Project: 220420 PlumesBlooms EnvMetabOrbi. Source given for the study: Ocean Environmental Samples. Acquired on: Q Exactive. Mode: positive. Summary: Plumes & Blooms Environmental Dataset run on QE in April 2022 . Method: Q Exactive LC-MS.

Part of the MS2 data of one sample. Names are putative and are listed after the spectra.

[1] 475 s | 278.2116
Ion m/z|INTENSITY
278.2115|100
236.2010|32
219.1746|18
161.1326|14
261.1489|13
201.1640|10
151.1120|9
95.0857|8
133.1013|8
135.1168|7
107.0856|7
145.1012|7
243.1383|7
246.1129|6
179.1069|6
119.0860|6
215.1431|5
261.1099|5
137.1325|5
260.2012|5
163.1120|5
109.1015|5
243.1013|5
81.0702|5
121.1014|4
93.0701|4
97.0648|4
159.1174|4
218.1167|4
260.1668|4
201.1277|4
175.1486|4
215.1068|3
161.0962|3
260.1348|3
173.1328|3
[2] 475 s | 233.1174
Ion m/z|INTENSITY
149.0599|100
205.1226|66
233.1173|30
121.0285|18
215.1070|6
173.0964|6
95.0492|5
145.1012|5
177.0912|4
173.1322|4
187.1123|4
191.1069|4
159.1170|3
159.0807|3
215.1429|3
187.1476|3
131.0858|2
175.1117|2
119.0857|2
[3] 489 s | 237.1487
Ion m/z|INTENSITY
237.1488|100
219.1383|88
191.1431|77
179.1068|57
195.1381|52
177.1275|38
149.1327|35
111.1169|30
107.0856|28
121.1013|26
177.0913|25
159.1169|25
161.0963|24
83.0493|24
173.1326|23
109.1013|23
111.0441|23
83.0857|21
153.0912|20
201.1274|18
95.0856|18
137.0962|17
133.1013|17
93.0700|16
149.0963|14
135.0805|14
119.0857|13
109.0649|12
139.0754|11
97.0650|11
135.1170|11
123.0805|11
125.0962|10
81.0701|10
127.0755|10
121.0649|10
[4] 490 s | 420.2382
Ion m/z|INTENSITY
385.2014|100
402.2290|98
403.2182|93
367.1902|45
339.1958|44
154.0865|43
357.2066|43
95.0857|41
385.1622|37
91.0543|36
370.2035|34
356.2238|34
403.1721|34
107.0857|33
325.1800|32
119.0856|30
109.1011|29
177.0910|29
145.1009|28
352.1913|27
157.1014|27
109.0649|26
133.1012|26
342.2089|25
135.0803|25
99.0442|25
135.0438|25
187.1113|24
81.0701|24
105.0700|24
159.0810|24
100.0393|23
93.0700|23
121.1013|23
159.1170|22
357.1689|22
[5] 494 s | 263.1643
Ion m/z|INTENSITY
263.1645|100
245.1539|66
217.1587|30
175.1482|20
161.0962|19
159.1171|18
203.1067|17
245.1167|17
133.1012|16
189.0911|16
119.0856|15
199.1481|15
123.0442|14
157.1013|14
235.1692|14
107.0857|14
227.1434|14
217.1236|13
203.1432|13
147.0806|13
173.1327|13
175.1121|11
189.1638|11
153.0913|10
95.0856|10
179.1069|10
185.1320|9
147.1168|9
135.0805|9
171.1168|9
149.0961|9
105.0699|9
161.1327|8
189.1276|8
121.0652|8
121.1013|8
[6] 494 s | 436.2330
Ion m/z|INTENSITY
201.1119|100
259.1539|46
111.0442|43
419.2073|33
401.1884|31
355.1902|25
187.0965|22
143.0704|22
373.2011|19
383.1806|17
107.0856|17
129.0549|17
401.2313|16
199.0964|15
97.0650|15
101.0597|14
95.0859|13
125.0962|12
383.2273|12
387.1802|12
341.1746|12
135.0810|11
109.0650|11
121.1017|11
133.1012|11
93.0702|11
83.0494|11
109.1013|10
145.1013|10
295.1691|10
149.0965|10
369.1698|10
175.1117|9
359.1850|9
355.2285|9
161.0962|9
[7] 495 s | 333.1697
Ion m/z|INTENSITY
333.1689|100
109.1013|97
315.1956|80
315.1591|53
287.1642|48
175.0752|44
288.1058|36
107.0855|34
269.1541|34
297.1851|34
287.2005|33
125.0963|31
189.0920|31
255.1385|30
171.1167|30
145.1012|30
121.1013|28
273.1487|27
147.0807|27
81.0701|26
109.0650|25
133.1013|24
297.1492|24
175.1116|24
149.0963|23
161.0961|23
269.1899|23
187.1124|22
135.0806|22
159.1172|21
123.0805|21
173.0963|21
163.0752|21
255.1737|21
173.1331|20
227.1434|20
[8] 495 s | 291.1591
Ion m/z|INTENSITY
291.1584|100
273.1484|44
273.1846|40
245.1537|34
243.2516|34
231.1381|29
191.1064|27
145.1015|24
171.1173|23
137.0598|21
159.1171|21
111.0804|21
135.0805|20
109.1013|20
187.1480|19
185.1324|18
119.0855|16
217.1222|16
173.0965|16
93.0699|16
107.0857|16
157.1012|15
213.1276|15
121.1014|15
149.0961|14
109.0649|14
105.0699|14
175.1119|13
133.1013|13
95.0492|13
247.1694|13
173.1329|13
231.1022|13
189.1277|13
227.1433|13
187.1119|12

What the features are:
1 (278.2116): Ion C17H28NO2+, likely [M+H]+ of C17H27NO2; structure open. Estimated probability 0.88.
Peak formulas, by exact mass: 81.0702 C6H9+ | 93.0701 C7H9+ | 95.0857 C7H11+ | 97.0648 C6H9O+ | 107.0856 C8H11+ | 109.1015 C8H13+ | 119.0860 C9H11+ | 121.1014 C9H13+ | 133.1013 C10H13+ | 135.1168 C10H15+ | 137.1325 C10H17+ | 145.1012 C11H13+ | 151.1120 C10H15O+ | 159.1174 C12H15+ | 161.0962 C11H13O+ | 161.1326 C12H17+ | 163.1120 C11H15O+ | 173.1328 C13H17+ | 175.1486 C13H19+ | 179.1069 C11H15O2+ (C6H13N lost) | 201.1277 C14H17O+ (C3H11NO lost) | 201.1640 C15H21+ (C2H7NO2 lost) | 215.1431 C15H19O+ (C2H9NO lost) | 219.1746 C15H23O+ (C2H5NO lost) | 236.2010 C15H26NO+ (C2H2O lost) | 260.2012 C17H26NO+ (H2O lost) | 278.2115 precursor
2 (233.1174): Composition C14H17O3+; not identified further.
Peak formulas, by exact mass: 95.0492 C6H7O+ | 121.0285 C7H5O2+ | 145.1012 C11H13+ (C3H4O3 lost) | 149.0599 C9H9O2+ (C5H8O lost) | 173.0964 C12H13O+ (C2H4O2 lost) | 177.0912 C11H13O2+ (C3H4O lost) | 187.1123 C13H15O+ (CH2O2 lost) | 205.1226 C13H17O2+ (CO lost) | 215.1070 C14H15O2+ (H2O lost) | 233.1173 precursor
3 (237.1487): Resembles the [M+H]+ spectrum of Valerenic acid (CC(=CC1CCC(C)C2CCC(C)=C12)C(=O)O, m/z 235.1693); the precursor differs by +O -CH2. (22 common, 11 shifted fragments) That gives C14H20O3 ([M+H]+). The formula is firmer than the structure.
Peak formulas, by exact mass: 81.0701 C6H9+ | 83.0493 C5H7O+ | 83.0857 C6H11+ | 93.0700 C7H9+ | 95.0856 C7H11+ | 97.0650 C6H9O+ | 107.0856 C8H11+ | 109.0649 C7H9O+ | 109.1013 C8H13+ | 111.0441 C6H7O2+ | 119.0857 C9H11+ | 121.0649 C8H9O+ | 121.1013 C9H13+ | 123.0805 C8H11O+ | 125.0962 C8H13O+ | 133.1013 C10H13+ | 135.0805 C9H11O+ | 135.1170 C10H15+ | 137.0962 C9H13O+ | 139.0754 C8H11O2+ (C6H10O lost) | 149.0963 C10H13O+ (C4H8O2 lost) | 149.1327 C11H17+ (C3H4O3 lost) | 153.0912 C9H13O2+ (C5H8O lost) | 159.1169 C12H15+ (C2H6O3 lost) | 161.0963 C11H13O+ (C3H8O2 lost) | 177.0913 C11H13O2+ (C3H8O lost) | 179.1068 C11H15O2+ (C3H6O lost) | 191.1431 C13H19O+ (CH2O2 lost) | 201.1274 C14H17O+ (2 H2O lost) | 219.1383 C14H19O2+ (H2O lost) | 237.1488 precursor
4 (420.2382): Composition C23H34NO6+; not identified further.
Peak formulas, by exact mass: 81.0701 C6H9+ | 91.0543 C7H7+ | 93.0700 C7H9+ | 95.0857 C7H11+ | 99.0442 C5H7O2+ | 105.0700 C8H9+ | 107.0857 C8H11+ | 109.0649 C7H9O+ | 109.1011 C8H13+ | 119.0856 C9H11+ | 121.1013 C9H13+ | 133.1012 C10H13+ | 135.0438 C8H7O2+ | 135.0803 C9H11O+ | 145.1009 C11H13+ | 154.0865 C8H12NO2+ | 157.1014 C12H13+ | 159.0810 C11H11O+ | 159.1170 C12H15+ | 177.0910 C11H13O2+ | 187.1113 C13H15O+ | 325.1800 C21H25O3+ (C2H9NO3 lost) | 339.1958 C22H27O3+ (CH7NO3 lost) | 352.1913 C22H26NO3+ (CH8O3 lost) | 357.1689 C21H25O5+ (C2H9NO lost) | 357.2066 C22H29O4+ (CH5NO2 lost) | 367.1902 C23H27O4+ (2 H2O + NH3 lost) | 385.2014 C23H29O5+ (H2O + NH3 lost) | 402.2290 C23H32NO5+ (H2O lost)
5 (263.1643): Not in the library, but it fragments like parthenolide (C=C1C(=O)OC2C1CCC(C)=CCCC1(C)OC21) offset by +14.0157 = +CH2. 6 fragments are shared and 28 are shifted. Likely C16H22O3, observed as [M+H]+. Reads as one more CH2 (methylated form or homolog). The formula is firmer than the structure.
Peak formulas, by exact mass: 95.0856 C7H11+ | 105.0699 C8H9+ | 107.0857 C8H11+ | 119.0856 C9H11+ | 121.0652 C8H9O+ | 121.1013 C9H13+ | 133.1012 C10H13+ | 135.0805 C9H11O+ | 147.0806 C10H11O+ | 147.1168 C11H15+ | 157.1013 C12H13+ | 159.1171 C12H15+ | 161.0962 C11H13O+ | 161.1327 C12H17+ | 171.1168 C13H15+ (C3H8O3 lost) | 173.1327 C13H17+ (C3H6O3 lost) | 175.1121 C12H15O+ (C4H8O2 lost) | 175.1482 C13H19+ (C3H4O3 lost) | 185.1320 C14H17+ (C2H6O3 lost) | 189.0911 C12H13O2+ (C4H10O lost) | 189.1276 C13H17O+ (C3H6O2 lost) | 189.1638 C14H21+ (C2H2O3 lost) | 199.1481 C15H19+ (CH2O2 + H2O lost) | 203.1067 C13H15O2+ (C3H8O lost) | 203.1432 C14H19O+ (C2H4O2 lost) | 217.1587 C15H21O+ (CH2O2 lost) | 227.1434 C16H19O+ (2 H2O lost) | 245.1539 C16H21O2+ (H2O lost) | 263.1645 precursor
6 (436.2330): Ion C23H34NO7+, likely [M+NH4]+ of C23H30O7; structure open. Estimated probability 0.92.
Peak formulas, by exact mass: 83.0494 C5H7O+ | 93.0702 C7H9+ | 95.0859 C7H11+ | 97.0650 C6H9O+ | 101.0597 C5H9O2+ | 107.0856 C8H11+ | 109.0650 C7H9O+ | 109.1013 C8H13+ | 111.0442 C6H7O2+ | 121.1017 C9H13+ | 125.0962 C8H13O+ | 129.0549 C6H9O3+ | 133.1012 C10H13+ | 135.0810 C9H11O+ | 143.0704 C7H11O3+ | 145.1013 C11H13+ | 149.0965 C10H13O+ | 161.0962 C11H13O+ | 175.1117 C12H15O+ | 187.0965 C9H15O4+ | 199.0964 C10H15O4+ | 201.1119 C10H17O4+ | 259.1539 C13H23O5+ | 295.1691 C20H23O2+ | 341.1746 C21H25O4+ (C2H9NO3 lost) | 355.1902 C22H27O4+ (CH7NO3 lost) | 359.1850 C21H27O5+ (C2H7NO2 lost) | 369.1698 C22H25O5+ (CH9NO2 lost) | 373.2011 C22H29O5+ (CH5NO2 lost) | 387.1802 C22H27O6+ (CH7NO lost) | 419.2073 C23H31O7+ (NH3 lost)
7 (333.1697): Composition C19H25O5+; not identified further.
Peak formulas, by exact mass: 81.0701 C6H9+ | 107.0855 C8H11+ | 109.0650 C7H9O+ | 109.1013 C8H13+ | 121.1013 C9H13+ | 123.0805 C8H11O+ | 125.0963 C8H13O+ | 133.1013 C10H13+ | 135.0806 C9H11O+ | 145.1012 C11H13+ | 147.0807 C10H11O+ | 149.0963 C10H13O+ | 159.1172 C12H15+ | 161.0961 C11H13O+ | 163.0752 C10H11O2+ | 171.1167 C13H15+ | 173.0963 C12H13O+ | 173.1331 C13H17+ | 175.0752 C11H11O2+ | 175.1116 C12H15O+ | 187.1124 C13H15O+ | 189.0920 C12H13O2+ | 227.1434 C16H19O+ | 255.1385 C17H19O2+ (C2H6O3 lost) | 255.1737 C18H23O+ (CH2O4 lost) | 269.1541 C18H21O2+ (CH2O2 + H2O lost) | 273.1487 C17H21O3+ (C2H4O2 lost) | 287.1642 C18H23O3+ (CH2O2 lost) | 297.1492 C19H21O3+ (2 H2O lost) | 315.1591 C19H23O4+ (H2O lost) | 333.1689 precursor
8 (291.1591): Composition C17H23O4+; not identified further.
Peak formulas, by exact mass: 93.0699 C7H9+ | 95.0492 C6H7O+ | 105.0699 C8H9+ | 107.0857 C8H11+ | 109.0649 C7H9O+ | 109.1013 C8H13+ | 111.0804 C7H11O+ | 119.0855 C9H11+ | 121.1014 C9H13+ | 133.1013 C10H13+ | 135.0805 C9H11O+ | 137.0598 C8H9O2+ | 145.1015 C11H13+ | 149.0961 C10H13O+ | 157.1012 C12H13+ | 159.1171 C12H15+ | 171.1173 C13H15+ | 173.0965 C12H13O+ | 173.1329 C13H17+ | 175.1119 C12H15O+ | 185.1324 C14H17+ | 187.1119 C13H15O+ | 187.1480 C14H19+ | 189.1277 C13H17O+ | 191.1064 C12H15O2+ | 213.1276 C15H17O+ (C2H6O3 lost) | 217.1222 C14H17O2+ (C3H6O2 lost) | 227.1433 C16H19O+ (CH2O2 + H2O lost) | 231.1022 C14H15O3+ (C3H8O lost) | 231.1381 C15H19O2+ (C2H4O2 lost) | 245.1537 C16H21O2+ (CH2O2 lost) | 247.1694 C16H23O2+ (CO2 lost) | 273.1484 C17H21O3+ (H2O lost) | 291.1584 precursor
